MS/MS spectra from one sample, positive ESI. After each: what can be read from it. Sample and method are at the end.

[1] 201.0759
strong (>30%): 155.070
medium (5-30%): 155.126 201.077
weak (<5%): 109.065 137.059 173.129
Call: The ion is C9H13O5+. Elutes at 512 s.
Peak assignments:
201.077 precursor
155.070 C8H11O3+ (loss of CH2O2)
137.059 C8H9O2+ (loss of CH2O2 + H2O)

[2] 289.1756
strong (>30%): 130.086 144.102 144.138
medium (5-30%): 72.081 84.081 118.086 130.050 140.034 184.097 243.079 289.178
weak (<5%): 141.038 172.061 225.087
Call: Ion C13H25N2O5+, likely [M+H]+ of C13H24N2O5; structure open. Class: Carboxylic acids and derivatives. Elutes at 513 s.
Peak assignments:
289.178 precursor
184.097 C9H14NO3+
144.138 C8H18NO+
144.102 C7H14NO2+
140.034 C6H6NO3+
130.086 C6H12NO2+
130.050 C5H8NO3+
118.086 C5H12NO2+
84.081 C5H10N+
72.081 C4H10N+

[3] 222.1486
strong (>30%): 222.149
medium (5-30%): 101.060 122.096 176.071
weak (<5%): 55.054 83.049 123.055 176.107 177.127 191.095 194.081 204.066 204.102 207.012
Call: The ion is C13H20NO2+. Elutes at 514 s.
Peak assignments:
222.149 precursor
122.096 C8H12N+
101.060 C5H9O2+
83.049 C5H7O+
55.054 C4H7+

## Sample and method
Sample origin: Homo sapiens
Extract: lyophilized
Material: stool
Method: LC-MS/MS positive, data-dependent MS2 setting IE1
Treatment: vegan diet
Title: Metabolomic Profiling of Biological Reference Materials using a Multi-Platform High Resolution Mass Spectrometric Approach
